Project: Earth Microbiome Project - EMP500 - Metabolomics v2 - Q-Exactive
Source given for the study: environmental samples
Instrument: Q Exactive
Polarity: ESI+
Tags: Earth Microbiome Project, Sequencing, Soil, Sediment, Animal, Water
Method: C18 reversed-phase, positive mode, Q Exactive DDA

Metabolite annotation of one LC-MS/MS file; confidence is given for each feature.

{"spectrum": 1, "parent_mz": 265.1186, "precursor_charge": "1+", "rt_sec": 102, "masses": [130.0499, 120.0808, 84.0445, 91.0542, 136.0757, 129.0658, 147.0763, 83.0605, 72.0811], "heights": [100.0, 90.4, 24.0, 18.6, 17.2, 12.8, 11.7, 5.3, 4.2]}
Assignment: [M+H]+ of C13H16N2O4. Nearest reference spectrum Phenylacetylglutamine, C(CCC(=N)O)(N=C(O)Cc1ccccc1)C(=O)O; the fit is partial, so an isomer is as likely.
Assigned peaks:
- 83.0605 C4H7N2+ loss of C9H10O4
- 84.0445 C4H6NO+ loss of C9H11NO3
- 91.0542 C7H7+ loss of C6H10N2O4
- 129.0658 C5H9N2O2+ loss of C8H8O2
- 130.0499 C5H8NO3+ loss of C8H9NO
- 136.0757 C8H10NO+ loss of C5H7NO3
- 147.0763 C5H11N2O3+ loss of C8H6O

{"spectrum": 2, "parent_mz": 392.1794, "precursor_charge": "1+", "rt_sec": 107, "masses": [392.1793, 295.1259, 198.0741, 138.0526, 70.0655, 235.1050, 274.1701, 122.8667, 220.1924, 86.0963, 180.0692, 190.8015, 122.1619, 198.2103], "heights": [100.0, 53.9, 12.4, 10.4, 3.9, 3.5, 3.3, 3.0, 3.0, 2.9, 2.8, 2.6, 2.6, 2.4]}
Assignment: C17H27N3NaO6+; most likely C17H27N3O6 as [M+Na]+. No structure assigned. Estimated probability 0.97.
Assigned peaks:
- 70.0655 C4H8N+
- 86.0963 C5H12N+
- 138.0526 C5H9NNaO2+
- 198.0741 C7H13NNaO4+ loss of C10H14N2O2
- 235.1050 C10H16N2NaO3+ loss of C7H11NO3
- 295.1259 C12H20N2NaO5+ loss of C5H7NO
- 392.1793 precursor

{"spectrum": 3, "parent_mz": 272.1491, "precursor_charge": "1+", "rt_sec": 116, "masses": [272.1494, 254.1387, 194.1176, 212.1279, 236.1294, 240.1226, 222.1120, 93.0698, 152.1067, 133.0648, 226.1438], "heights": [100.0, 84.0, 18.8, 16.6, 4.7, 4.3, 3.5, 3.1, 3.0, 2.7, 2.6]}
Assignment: C13H22NO5+; most likely C13H21NO5 as [M+H]+. No structure assigned. Estimated probability 0.89.
Assigned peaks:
- 194.1176 C11H16NO2+ loss of C2H6O3
- 212.1279 C11H18NO3+ loss of C2H4O2
- 222.1120 C12H16NO3+ loss of CH6O2
- 240.1226 C12H18NO4+ loss of CH4O
- 254.1387 C13H20NO4+ loss of H2O
- 272.1494 precursor

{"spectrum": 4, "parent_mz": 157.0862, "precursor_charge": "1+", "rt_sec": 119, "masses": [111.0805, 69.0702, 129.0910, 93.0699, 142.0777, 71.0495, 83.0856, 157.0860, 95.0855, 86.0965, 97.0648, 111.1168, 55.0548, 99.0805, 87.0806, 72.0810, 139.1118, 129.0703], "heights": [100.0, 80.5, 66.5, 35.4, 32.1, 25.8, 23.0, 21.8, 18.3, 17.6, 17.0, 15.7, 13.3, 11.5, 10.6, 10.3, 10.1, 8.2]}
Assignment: Precursor ion composition C8H13O3+; no structure assigned.
Assigned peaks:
- 55.0548 C4H7+ loss of C4H6O3
- 69.0702 C5H9+ loss of C3H4O3
- 71.0495 C4H7O+ loss of C4H6O2
- 83.0856 C6H11+ loss of C2H2O3
- 87.0806 C5H11O+ loss of C3H2O2
- 93.0699 C7H9+ loss of CH2O2 + H2O
- 95.0855 C7H11+ loss of CH2O3
- 97.0648 C6H9O+ loss of C2H4O2
- 99.0805 C6H11O+ loss of C2H2O2
- 111.0805 C7H11O+ loss of CH2O2
- 129.0910 C7H13O2+ loss of CO
- 157.0860 precursor

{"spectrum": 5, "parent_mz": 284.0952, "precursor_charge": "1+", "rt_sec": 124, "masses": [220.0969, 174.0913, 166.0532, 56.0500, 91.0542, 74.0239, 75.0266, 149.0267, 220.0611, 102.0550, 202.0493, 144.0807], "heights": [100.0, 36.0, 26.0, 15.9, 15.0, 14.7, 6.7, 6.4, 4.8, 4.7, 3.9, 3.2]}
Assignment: C13H18NO4S+; most likely C13H17NO4S as [M+H]+. No structure assigned. Estimated probability 0.99.
Ranked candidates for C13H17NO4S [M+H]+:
- 0.22 4-methylsulfinyl-2-[(2-phenylacetyl)amino]butanoic acid, CS(=O)CCC(NC(=O)Cc1ccccc1)C(=O)O (in silico)
- 0.78 something else
Assigned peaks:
- 56.0500 C3H6N+
- 74.0239 C2H4NO2+
- 91.0542 C7H7+ loss of C6H11NO4S
- 102.0550 C4H8NO2+ loss of C9H10O2S
- 149.0267 C5H9O3S+ loss of C8H9NO
- 166.0532 C5H12NO3S+ loss of C8H6O
- 174.0913 C11H12NO+ loss of C2H6O3S
- 220.0611 C11H10NO4+ loss of C2H8S
- 220.0969 C12H14NO3+ loss of CH4OS

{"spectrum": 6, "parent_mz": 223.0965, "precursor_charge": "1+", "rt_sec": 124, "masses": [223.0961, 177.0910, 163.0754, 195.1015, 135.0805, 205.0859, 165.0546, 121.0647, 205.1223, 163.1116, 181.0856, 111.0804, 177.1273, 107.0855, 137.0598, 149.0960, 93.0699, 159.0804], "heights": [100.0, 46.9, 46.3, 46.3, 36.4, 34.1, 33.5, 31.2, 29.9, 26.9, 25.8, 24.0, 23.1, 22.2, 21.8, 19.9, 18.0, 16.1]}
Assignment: The ion is C12H15O4+. Estimated probability 1.00.
Assigned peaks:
- 93.0699 C7H9+ loss of C5H6O4
- 107.0855 C8H11+ loss of C4H4O4
- 111.0804 C7H11O+ loss of C5H4O3
- 121.0647 C8H9O+ loss of C4H6O3
- 135.0805 C9H11O+ loss of C3H4O3
- 137.0598 C8H9O2+ loss of C4H6O2
- 149.0960 C10H13O+ loss of C2H2O3
- 159.0804 C11H11O+ loss of CH2O2 + H2O
- 163.0754 C10H11O2+ loss of C2H4O2
- 165.0546 C9H9O3+ loss of C3H6O
- 177.0910 C11H13O2+ loss of CH2O2
- 181.0856 C10H13O3+ loss of C2H2O
- 195.1015 C11H15O3+ loss of CO
- 205.0859 C12H13O3+ loss of H2O
- 223.0961 precursor

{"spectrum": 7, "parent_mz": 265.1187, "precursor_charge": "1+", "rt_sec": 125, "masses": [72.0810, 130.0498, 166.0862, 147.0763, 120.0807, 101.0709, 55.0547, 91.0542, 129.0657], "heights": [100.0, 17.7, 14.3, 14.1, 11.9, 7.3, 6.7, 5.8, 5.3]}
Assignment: [M+H]+ of C13H16N2O4: Phenylacetylglutamine, NC(=O)CCC(NC(=O)Cc1ccccc1)C(=O)O. Estimated probability 0.93.
Ranked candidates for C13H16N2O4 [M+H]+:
- 0.93 Phenylacetylglutamine, NC(=O)CCC(NC(=O)Cc1ccccc1)C(=O)O
- 0.07 something else
Assigned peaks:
- 55.0547 C4H7+
- 72.0810 C4H10N+ loss of C9H7NO4
- 91.0542 C7H7+ benzyl/tropylium
- 101.0709 C4H9N2O+ loss of C9H8O3
- 120.0807 C8H10N+ loss of C5H7NO4
- 129.0657 C5H9N2O2+ loss of C8H8O2
- 130.0498 C5H8NO3+ (*C(CCC(N)=O)C(=O)O)
- 147.0763 C5H11N2O3+ (*NC(CCC(N)=O)C(=O)O)
- 166.0862 C9H12NO2+ loss of C4H5NO2

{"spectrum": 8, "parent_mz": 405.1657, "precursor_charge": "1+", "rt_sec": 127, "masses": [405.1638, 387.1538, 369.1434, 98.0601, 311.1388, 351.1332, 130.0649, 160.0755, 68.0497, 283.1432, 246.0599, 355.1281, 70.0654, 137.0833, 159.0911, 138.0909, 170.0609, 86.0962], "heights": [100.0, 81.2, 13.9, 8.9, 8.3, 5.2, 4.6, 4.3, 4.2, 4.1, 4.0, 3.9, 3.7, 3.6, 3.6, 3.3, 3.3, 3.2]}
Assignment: Tentative composition C20H25N2O7+. Estimated probability 0.53.
Assigned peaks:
- 68.0497 C4H6N+
- 70.0654 C4H8N+
- 98.0601 C5H8NO+
- 130.0649 C9H8N+
- 138.0909 C8H12NO+
- 159.0911 C10H11N2+
- 160.0755 C10H10NO+
- 170.0609 C11H8NO+
- 246.0599 C9H12NO7+ loss of C11H13N
- 283.1432 C17H19N2O2+ loss of C3H6O5
- 311.1388 C18H19N2O3+ loss of C2H6O4
- 351.1332 C20H19N2O4+ loss of 3 H2O
- 355.1281 C19H19N2O5+ loss of CH6O2
- 369.1434 C20H21N2O5+ loss of 2 H2O
- 387.1538 C20H23N2O6+ loss of H2O
- 405.1638 precursor

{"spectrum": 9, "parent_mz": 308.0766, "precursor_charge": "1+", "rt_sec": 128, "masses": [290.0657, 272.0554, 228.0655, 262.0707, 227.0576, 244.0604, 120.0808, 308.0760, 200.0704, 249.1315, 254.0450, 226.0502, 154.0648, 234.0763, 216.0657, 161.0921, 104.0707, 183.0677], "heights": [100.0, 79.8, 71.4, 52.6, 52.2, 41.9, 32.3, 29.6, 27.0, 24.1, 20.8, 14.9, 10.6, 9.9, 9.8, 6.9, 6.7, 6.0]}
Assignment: The ion is C14H14NO7+. Estimated probability 0.98.
Assigned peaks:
- 120.0808 C8H10N+ loss of C6H4O7
- 154.0648 C11H8N+ loss of C3H6O7
- 200.0704 C12H10NO2+ loss of C2H4O5
- 216.0657 C12H10NO3+ loss of C2H4O4
- 226.0502 C13H8NO3+ loss of CH6O4
- 227.0576 C13H9NO3+•
- 228.0655 C13H10NO3+ loss of CH4O4
- 234.0763 C12H12NO4+ loss of C2H2O3
- 244.0604 C13H10NO4+ loss of CH2O2 + H2O
- 254.0450 C14H8NO4+ loss of 3 H2O
- 262.0707 C13H12NO5+ loss of CH2O2
- 272.0554 C14H10NO5+ loss of 2 H2O
- 290.0657 C14H12NO6+ loss of H2O
- 308.0760 precursor

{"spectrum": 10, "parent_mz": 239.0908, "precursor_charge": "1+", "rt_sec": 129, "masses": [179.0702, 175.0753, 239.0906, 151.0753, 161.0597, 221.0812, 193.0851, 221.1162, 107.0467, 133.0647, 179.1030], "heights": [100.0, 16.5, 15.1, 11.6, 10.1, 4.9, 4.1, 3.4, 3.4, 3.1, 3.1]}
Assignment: C12H15O5+; most likely C12H14O5 as [M+H]+. No structure assigned. Estimated probability 0.74.
Assigned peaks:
- 151.0753 C9H11O2+ loss of C3H4O3
- 161.0597 C10H9O2+ loss of C2H6O3
- 175.0753 C11H11O2+ loss of CH2O2 + H2O
- 179.0702 C10H11O3+ loss of C2H4O2
- 193.0851 C11H13O3+ loss of CH2O2
- 221.0812 C12H13O4+ loss of H2O
- 239.0906 precursor

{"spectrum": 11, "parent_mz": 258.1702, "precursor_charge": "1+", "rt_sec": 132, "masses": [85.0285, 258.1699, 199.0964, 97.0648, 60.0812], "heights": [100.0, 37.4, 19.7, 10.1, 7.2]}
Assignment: [M+H]+ of CAR 6:1, C13H23NO4 (rule-based lipid annotation). The chain is known only by its carbons and double bonds.
Assigned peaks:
- 60.0812 C3H10N+ loss of C10H14O4
- 85.0285 C4H5O2+ loss of C9H19NO2
- 97.0648 C6H9O+ loss of C7H15NO3
- 199.0964 C10H15O4+ loss of C3H9N
- 258.1699 precursor

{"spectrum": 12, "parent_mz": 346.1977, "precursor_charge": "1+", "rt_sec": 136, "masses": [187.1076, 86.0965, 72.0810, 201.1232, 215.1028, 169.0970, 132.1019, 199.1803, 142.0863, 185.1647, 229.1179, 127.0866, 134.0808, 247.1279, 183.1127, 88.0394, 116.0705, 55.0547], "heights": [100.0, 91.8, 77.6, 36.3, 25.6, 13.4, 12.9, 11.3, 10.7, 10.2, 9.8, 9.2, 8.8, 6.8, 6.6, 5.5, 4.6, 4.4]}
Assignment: C15H28N3O6+; most likely C15H27N3O6 as [M+H]+. No structure assigned. Likely class: Polypeptides. Estimated probability 0.98.
Ranked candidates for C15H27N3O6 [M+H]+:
- 0.09 Val-Asp-Ile, CCC(C)C(NC(=O)C(CC(=O)O)NC(=O)C(N)C(C)C)C(=O)O
- 0.07 Val-Asp-Leu, CC(C)CC(NC(=O)C(CC(=O)O)NC(=O)C(N)C(C)C)C(=O)O
- 0.84 something else
Assigned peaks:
- 55.0547 C4H7+
- 72.0810 C4H10N+
- 86.0965 C5H12N+
- 88.0394 C3H6NO2+
- 116.0705 C5H10NO2+
- 127.0866 C6H11N2O+
- 132.1019 C6H14NO2+
- 134.0808 C5H12NO3+
- 142.0863 C7H12NO2+
- 169.0970 C8H13N2O2+ loss of C7H15NO4
- 183.1127 C9H15N2O2+ loss of C6H13NO4
- 185.1647 C10H21N2O+ loss of C5H7NO5
- 187.1076 C8H15N2O3+ loss of C7H13NO3
- 199.1803 C11H23N2O+ loss of C4H5NO5
- 201.1232 C9H17N2O3+ loss of C6H11NO3
- 215.1028 C9H15N2O4+ loss of C6H13NO2
- 229.1179 C10H17N2O4+ loss of C5H11NO2
- 247.1279 C10H19N2O5+ loss of C5H9NO

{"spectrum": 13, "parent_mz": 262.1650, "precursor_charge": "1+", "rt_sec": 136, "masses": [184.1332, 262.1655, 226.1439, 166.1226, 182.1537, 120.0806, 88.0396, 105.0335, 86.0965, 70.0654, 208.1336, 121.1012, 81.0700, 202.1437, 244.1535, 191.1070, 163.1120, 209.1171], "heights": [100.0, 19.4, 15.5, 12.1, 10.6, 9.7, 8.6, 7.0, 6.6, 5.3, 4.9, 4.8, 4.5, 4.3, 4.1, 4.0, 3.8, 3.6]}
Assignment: The ion is C12H24NO5+. Estimated probability 1.00.
Assigned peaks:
- 70.0654 C4H8N+ loss of C8H16O5
- 81.0700 C6H9+ loss of C6H15NO5
- 86.0965 C5H12N+ loss of C7H12O5
- 88.0396 C3H6NO2+ loss of C9H18O3
- 105.0335 C7H5O+ loss of C5H19NO4
- 120.0806 C8H10N+ loss of C4H14O5
- 166.1226 C10H16NO+ loss of C2H8O4
- 182.1537 C11H20NO+ loss of CH4O4
- 184.1332 C10H18NO2+ loss of C2H6O3
- 191.1070 C12H15O2+ loss of H9NO3
- 202.1437 C10H20NO3+ loss of C2H4O2
- 208.1336 C12H18NO2+ loss of 3 H2O
- 226.1439 C12H20NO3+ loss of 2 H2O
- 244.1535 C12H22NO4+ loss of H2O
- 262.1655 precursor

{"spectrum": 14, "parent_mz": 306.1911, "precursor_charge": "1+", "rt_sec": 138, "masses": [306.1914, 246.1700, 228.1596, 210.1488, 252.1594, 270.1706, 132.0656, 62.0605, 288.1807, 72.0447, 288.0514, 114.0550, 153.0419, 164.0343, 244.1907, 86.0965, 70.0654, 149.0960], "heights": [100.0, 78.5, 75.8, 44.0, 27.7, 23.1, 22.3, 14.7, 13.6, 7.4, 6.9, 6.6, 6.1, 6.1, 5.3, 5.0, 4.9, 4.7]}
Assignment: C14H28NO6+; most likely C14H27NO6 as [M+H]+. No structure assigned. Estimated probability 0.97.
Assigned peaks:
- 62.0605 C2H8NO+
- 70.0654 C4H8N+
- 72.0447 C3H6NO+
- 86.0965 C5H12N+
- 114.0550 C5H8NO2+ loss of C9H20O4
- 132.0656 C5H10NO3+ loss of C9H18O3
- 149.0960 C10H13O+ loss of C4H15NO5
- 210.1488 C12H20NO2+ loss of C2H8O4
- 228.1596 C12H22NO3+ loss of C2H6O3
- 244.1907 C13H26NO3+ loss of CH2O3
- 246.1700 C12H24NO4+ loss of C2H4O2
- 252.1594 C14H22NO3+ loss of 3 H2O
- 270.1706 C14H24NO4+ loss of 2 H2O
- 288.1807 C14H26NO5+ loss of H2O
- 306.1914 precursor

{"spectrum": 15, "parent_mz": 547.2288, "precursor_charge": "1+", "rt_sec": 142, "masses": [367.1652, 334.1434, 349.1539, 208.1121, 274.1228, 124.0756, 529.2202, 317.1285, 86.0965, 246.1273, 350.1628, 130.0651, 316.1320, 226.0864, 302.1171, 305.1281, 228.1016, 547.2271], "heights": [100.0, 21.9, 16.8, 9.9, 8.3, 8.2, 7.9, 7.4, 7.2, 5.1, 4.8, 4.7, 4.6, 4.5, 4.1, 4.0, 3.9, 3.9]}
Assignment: C27H35N2O10+; most likely C27H34N2O10 as [M+H]+. No structure assigned. Estimated probability 0.98.
Assigned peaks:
- 86.0965 C5H12N+
- 124.0756 C7H10NO+
- 130.0651 C9H8N+
- 208.1121 C15H14N+
- 226.0864 C14H12NO2+
- 246.1273 C18H16N+
- 274.1228 C19H16NO+
- 305.1281 C19H17N2O2+
- 334.1434 C21H20NO3+
- 349.1539 C21H21N2O3+ loss of C6H14O7
- 367.1652 C21H23N2O4+ loss of C6H12O6
- 547.2271 precursor

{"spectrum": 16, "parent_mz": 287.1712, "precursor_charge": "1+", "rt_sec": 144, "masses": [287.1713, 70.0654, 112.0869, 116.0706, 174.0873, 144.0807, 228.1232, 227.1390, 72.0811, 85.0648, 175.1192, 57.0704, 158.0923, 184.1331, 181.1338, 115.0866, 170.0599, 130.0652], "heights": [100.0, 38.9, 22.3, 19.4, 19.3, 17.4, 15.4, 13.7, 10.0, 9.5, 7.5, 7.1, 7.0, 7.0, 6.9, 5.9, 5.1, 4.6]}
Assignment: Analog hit: Arg-C6:0 | CCCCCC(=O)NC(CCCNC(=N)N)C(=O)O | [M+H]+ | delta +13.9793 | +O -H2. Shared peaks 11, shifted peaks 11. So [M+H]+ of C12H22N4O4. The link is tentative.
Assigned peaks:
- 70.0654 C4H8N+
- 72.0811 C4H10N+
- 85.0648 C5H9O+
- 112.0869 C5H10N3+ loss of C7H13NO4
- 115.0866 C5H11N2O+ loss of C7H12N2O3
- 116.0706 C5H10NO2+ loss of C7H13N3O2
- 144.0807 C10H10N+ loss of C2H13N3O4
- 158.0923 C6H12N3O2+ loss of C6H11NO2
- 175.1192 C6H15N4O2+ loss of C6H8O2
- 181.1338 C10H17N2O+ loss of C2H6N2O3
- 184.1331 C10H18NO2+ loss of C2H5N3O2
- 227.1390 C11H19N2O3+ loss of CH4N2O
- 228.1232 C11H18NO4+ loss of CH5N3
- 287.1713 precursor

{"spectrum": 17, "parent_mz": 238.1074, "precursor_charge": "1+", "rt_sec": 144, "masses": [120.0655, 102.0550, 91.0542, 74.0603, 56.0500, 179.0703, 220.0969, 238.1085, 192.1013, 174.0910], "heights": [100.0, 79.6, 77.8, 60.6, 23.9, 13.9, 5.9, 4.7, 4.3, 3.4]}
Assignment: C12H15NO4, [M+H]+, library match (level 2). SMILES c1ccccc1CC(=O)NC(C(=O)O)C(C)O.
Assigned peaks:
- 56.0500 C3H6N+ loss of C9H10O4
- 74.0603 C3H8NO+ loss of C9H8O3
- 91.0542 C7H7+ benzyl/tropylium
- 102.0550 C4H8NO2+ loss of C8H8O2
- 120.0655 C4H10NO3+ (*NC(C(=O)O)C(C)O)
- 174.0910 C11H12NO+ loss of CH2O2 + H2O
- 192.1013 C11H14NO2+ loss of CH2O2
- 220.0969 C12H14NO3+ loss of H2O
- 238.1085 precursor

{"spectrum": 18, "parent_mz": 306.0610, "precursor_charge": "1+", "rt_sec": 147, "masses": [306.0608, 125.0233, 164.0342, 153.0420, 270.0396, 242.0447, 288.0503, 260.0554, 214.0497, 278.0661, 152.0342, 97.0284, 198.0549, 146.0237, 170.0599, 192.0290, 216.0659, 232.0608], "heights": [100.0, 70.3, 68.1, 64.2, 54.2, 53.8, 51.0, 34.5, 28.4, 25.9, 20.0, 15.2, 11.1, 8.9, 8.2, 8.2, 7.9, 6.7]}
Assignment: C14H12NO7+; most likely C14H11NO7 as [M+H]+. No structure assigned. Estimated probability 0.73.
Assigned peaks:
- 97.0284 C5H5O2+
- 125.0233 C6H5O3+ loss of C8H7NO4
- 152.0342 C7H6NO3+ loss of C7H6O4
- 153.0420 C7H7NO3+•
- 164.0342 C8H6NO3+ loss of C6H6O4
- 170.0599 C11H8NO+ loss of C3H4O6
- 192.0290 C9H6NO4+ loss of C5H6O3
- 198.0549 C12H8NO2+ loss of C2H4O5
- 214.0497 C12H8NO3+ loss of C2H4O4
- 216.0659 C12H10NO3+ loss of C2H2O4
- 232.0608 C12H10NO4+ loss of C2H2O3
- 242.0447 C13H8NO4+ loss of CH2O2 + H2O
- 260.0554 C13H10NO5+ loss of CH2O2
- 270.0396 C14H8NO5+ loss of 2 H2O
- 278.0661 C13H12NO6+ loss of CO
- 288.0503 C14H10NO6+ loss of H2O
- 306.0608 precursor

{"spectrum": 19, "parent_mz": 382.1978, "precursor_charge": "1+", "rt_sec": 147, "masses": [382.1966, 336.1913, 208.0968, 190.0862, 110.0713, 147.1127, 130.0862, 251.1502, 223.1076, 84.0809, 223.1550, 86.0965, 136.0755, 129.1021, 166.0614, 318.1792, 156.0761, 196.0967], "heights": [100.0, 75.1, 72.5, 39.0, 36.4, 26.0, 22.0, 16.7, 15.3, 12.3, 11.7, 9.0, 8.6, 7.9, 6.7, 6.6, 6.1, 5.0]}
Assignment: C18H28N3O6+; most likely C18H27N3O6 as [M+H]+. No structure assigned. Likely class: Carboxylic acids and derivatives. Estimated probability 0.96.
Assigned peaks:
- 84.0809 C5H10N+
- 86.0965 C5H12N+
- 110.0713 C5H8N3+
- 129.1021 C6H13N2O+
- 130.0862 C6H12NO2+
- 136.0755 C8H10NO+
- 156.0761 C6H10N3O2+
- 166.0614 C7H8N3O2+
- 190.0862 C11H12NO2+ loss of C7H16N2O4
- 196.0967 C10H14NO3+ loss of C8H14N2O3
- 208.0968 C11H14NO3+ loss of C7H14N2O3
- 223.1076 C11H15N2O3+ loss of C7H13NO3
- 223.1550 C10H23O5+ loss of C8H5N3O
- 336.1913 C17H26N3O4+ loss of CH2O2
- 382.1966 precursor

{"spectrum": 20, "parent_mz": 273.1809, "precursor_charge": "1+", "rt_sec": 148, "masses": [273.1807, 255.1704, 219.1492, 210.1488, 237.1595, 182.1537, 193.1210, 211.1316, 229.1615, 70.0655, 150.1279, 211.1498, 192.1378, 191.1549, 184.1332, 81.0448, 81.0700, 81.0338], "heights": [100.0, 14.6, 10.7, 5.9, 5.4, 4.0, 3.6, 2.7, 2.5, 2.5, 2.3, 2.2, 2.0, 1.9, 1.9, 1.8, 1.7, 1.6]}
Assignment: C13H25N2O4+; most likely C13H24N2O4 as [M+H]+. No structure assigned. Estimated probability 0.87.
Assigned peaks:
- 70.0655 C4H8N+
- 81.0338 C5H5O+ loss of C8H20N2O3
- 81.0448 C4H5N2+ loss of C9H20O4
- 81.0700 C6H9+ loss of C7H16N2O4
- 150.1279 C10H16N+ loss of C3H9NO4
- 182.1537 C11H20NO+ loss of C2H5NO3
- 184.1332 C10H18NO2+ loss of C3H7NO2
- 191.1549 C12H19N2+ loss of CH6O4
- 192.1378 C12H18NO+ loss of CH7NO3
- 210.1488 C12H20NO2+ loss of CH5NO2
- 219.1492 C13H19N2O+ loss of 3 H2O
- 237.1595 C13H21N2O2+ loss of 2 H2O
- 255.1704 C13H23N2O3+ loss of H2O
- 273.1807 precursor

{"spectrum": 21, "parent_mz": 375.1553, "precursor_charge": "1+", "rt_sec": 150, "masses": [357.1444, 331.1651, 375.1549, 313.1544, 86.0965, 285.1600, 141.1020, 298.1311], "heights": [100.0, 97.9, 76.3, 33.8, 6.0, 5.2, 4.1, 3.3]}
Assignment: C19H23N2O6+; most likely C19H22N2O6 as [M+H]+. No structure assigned. Estimated probability 0.82.
Assigned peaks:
- 86.0965 C5H12N+
- 141.1020 C7H13N2O+
- 285.1600 C17H21N2O2+ loss of C2H2O4
- 313.1544 C18H21N2O3+ loss of CH2O3
- 331.1651 C18H23N2O4+ loss of CO2
- 357.1444 C19H21N2O5+ loss of H2O
- 375.1549 precursor

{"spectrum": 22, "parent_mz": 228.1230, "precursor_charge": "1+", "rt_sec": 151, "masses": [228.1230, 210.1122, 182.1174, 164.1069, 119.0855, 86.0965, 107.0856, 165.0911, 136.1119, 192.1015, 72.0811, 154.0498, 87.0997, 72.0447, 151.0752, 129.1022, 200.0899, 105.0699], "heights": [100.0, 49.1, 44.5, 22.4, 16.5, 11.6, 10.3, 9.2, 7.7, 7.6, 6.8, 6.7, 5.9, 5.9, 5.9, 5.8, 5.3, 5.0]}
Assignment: C11H18NO4+; most likely C11H17NO4 as [M+H]+. No structure assigned. Estimated probability 0.79.
Assigned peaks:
- 72.0447 C3H6NO+ loss of C8H12O3
- 72.0811 C4H10N+ loss of C7H8O4
- 86.0965 C5H12N+ loss of C6H6O4
- 105.0699 C8H9+ loss of C3H9NO4
- 107.0856 C8H11+ loss of C3H7NO4
- 119.0855 C9H11+ loss of C2H7NO4
- 136.1119 C9H14N+ loss of C2H4O4
- 151.0752 C9H11O2+ loss of C2H7NO2
- 154.0498 C7H8NO3+ loss of C4H10O
- 164.1069 C10H14NO+ loss of CH2O2 + H2O
- 165.0911 C10H13O2+ loss of CH5NO2
- 182.1174 C10H16NO2+ loss of CH2O2
- 192.1015 C11H14NO2+ loss of 2 H2O
- 210.1122 C11H16NO3+ loss of H2O
- 228.1230 precursor

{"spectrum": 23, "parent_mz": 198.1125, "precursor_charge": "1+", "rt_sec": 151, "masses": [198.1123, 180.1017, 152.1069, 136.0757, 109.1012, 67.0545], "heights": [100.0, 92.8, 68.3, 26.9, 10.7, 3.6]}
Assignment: C10H16NO3+; most likely C10H15NO3 as [M+H]+. No structure assigned. Estimated probability 0.84.
Assigned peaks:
- 109.1012 C8H13+ loss of C2H3NO3
- 136.0757 C8H10NO+ loss of C2H6O2
- 152.1069 C9H14NO+ loss of CH2O2
- 180.1017 C10H14NO2+ loss of H2O
- 198.1123 precursor

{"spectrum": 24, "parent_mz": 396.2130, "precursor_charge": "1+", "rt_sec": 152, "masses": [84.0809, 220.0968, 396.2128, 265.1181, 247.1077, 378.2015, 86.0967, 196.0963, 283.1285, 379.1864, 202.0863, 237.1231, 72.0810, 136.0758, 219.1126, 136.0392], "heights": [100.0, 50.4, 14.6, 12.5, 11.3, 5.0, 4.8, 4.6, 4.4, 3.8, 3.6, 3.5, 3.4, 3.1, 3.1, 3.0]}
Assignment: C19H30N3O6+; most likely C19H29N3O6 as [M+H]+. No structure assigned. Estimated probability 0.99.
Assigned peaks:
- 84.0809 C5H10N+
- 86.0967 C5H12N+
- 196.0963 C10H14NO3+
- 220.0968 C12H14NO3+ loss of C7H16N2O3
- 247.1077 C13H15N2O3+ loss of C6H15NO3
- 265.1181 C13H17N2O4+ loss of C6H13NO2
- 283.1285 C13H19N2O5+ loss of C6H11NO
- 378.2015 C19H28N3O5+ loss of H2O
- 396.2128 precursor

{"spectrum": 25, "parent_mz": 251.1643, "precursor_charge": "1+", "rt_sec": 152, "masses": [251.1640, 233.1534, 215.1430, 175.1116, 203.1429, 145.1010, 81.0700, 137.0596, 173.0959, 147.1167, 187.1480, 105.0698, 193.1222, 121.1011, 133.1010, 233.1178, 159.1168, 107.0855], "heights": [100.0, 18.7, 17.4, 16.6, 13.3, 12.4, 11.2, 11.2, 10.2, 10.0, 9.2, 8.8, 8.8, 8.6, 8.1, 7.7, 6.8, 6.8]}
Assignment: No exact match. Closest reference: parthenolide, C=C1C(=O)OC2C1CCC(C)=CCCC1(C)OC21 ([M+H]+ 249.1485), shifted by +2.0157 (+H2). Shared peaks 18, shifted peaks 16. So [M+H]+ of C15H22O3. The link is tentative.
Assigned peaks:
- 81.0700 C6H9+ loss of C9H14O3
- 105.0698 C8H9+ loss of C7H14O3
- 107.0855 C8H11+ loss of C7H12O3
- 137.0596 C8H9O2+ loss of C7H14O
- 173.0959 C12H13O+ loss of C3H10O2
- 175.1116 C12H15O+ loss of C3H8O2
- 187.1480 C14H19+ loss of CH2O2 + H2O
- 193.1222 C12H17O2+ loss of C3H6O
- 203.1429 C14H19O+ loss of CH4O2
- 215.1430 C15H19O+ loss of 2 H2O
- 233.1534 C15H21O2+ loss of H2O
- 251.1640 precursor

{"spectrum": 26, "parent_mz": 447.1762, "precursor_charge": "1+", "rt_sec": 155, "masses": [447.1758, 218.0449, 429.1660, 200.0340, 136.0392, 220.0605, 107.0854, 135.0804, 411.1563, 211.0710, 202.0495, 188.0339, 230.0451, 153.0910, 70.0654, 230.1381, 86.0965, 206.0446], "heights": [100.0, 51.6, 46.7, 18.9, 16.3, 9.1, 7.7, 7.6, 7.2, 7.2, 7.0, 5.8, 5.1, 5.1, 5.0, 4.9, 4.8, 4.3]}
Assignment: C22H27N2O8+; most likely C22H26N2O8 as [M+H]+. No structure assigned. Estimated probability 0.82.
Assigned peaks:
- 70.0654 C4H8N+
- 86.0965 C5H12N+
- 107.0854 C8H11+
- 135.0804 C9H11O+
- 136.0392 C7H6NO2+
- 153.0910 C9H13O2+
- 188.0339 C10H6NO3+
- 200.0340 C11H6NO3+
- 202.0495 C11H8NO3+
- 206.0446 C10H8NO4+
- 211.0710 C9H11N2O4+
- 218.0449 C11H8NO4+
- 220.0605 C11H10NO4+
- 230.0451 C12H8NO4+
- 230.1381 C11H20NO4+
- 411.1563 C22H23N2O6+ loss of 2 H2O
- 429.1660 C22H25N2O7+ loss of H2O
- 447.1758 precursor

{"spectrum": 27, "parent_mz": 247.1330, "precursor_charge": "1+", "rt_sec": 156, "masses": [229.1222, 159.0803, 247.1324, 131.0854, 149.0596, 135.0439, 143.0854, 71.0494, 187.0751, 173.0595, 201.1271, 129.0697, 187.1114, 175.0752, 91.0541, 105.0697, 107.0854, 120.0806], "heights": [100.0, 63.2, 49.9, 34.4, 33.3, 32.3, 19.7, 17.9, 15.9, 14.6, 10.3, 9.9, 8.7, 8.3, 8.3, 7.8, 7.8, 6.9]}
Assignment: The ion is C15H19O3+. Estimated probability 1.00.
Assigned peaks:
- 71.0494 C4H7O+ loss of C11H12O2
- 91.0541 C7H7+ loss of C8H12O3
- 105.0697 C8H9+ loss of C7H10O3
- 107.0854 C8H11+ loss of C7H8O3
- 129.0697 C10H9+ loss of C5H10O3
- 135.0439 C8H7O2+ loss of C7H12O
- 143.0854 C11H11+ loss of C4H8O3
- 149.0596 C9H9O2+ loss of C6H10O
- 159.0803 C11H11O+ loss of C4H8O2
- 173.0595 C11H9O2+ loss of C4H10O
- 175.0752 C11H11O2+ loss of C4H8O
- 187.0751 C12H11O2+ loss of C3H8O
- 187.1114 C13H15O+ loss of C2H4O2
- 201.1271 C14H17O+ loss of CH2O2
- 229.1222 C15H17O2+ loss of H2O
- 247.1324 precursor

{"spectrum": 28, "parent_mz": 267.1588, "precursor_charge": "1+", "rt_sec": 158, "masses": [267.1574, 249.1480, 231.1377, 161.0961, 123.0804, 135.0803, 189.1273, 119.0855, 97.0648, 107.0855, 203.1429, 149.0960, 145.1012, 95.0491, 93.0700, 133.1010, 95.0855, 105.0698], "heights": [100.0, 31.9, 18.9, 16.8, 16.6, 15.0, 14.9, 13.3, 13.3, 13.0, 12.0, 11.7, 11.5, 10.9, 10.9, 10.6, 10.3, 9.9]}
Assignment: No confident match or formula.

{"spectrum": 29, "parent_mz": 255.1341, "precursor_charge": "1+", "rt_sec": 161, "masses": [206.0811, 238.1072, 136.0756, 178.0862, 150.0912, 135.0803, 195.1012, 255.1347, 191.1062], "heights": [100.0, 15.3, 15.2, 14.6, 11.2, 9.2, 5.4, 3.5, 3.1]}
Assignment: C12H19N2O4+; most likely C12H15NO4 as [M+NH4]+. No structure assigned. Estimated probability 0.75.
Assigned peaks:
- 135.0803 C9H11O+ loss of C3H8N2O3
- 136.0756 C8H10NO+ loss of C4H9NO3
- 150.0912 C9H12NO+ loss of C3H7NO3
- 178.0862 C10H12NO2+ loss of C2H7NO2
- 195.1012 C11H15O3+ loss of CH4N2O
- 206.0811 C11H12NO3+ loss of CH7NO
- 238.1072 C12H16NO4+ loss of NH3
- 255.1347 precursor
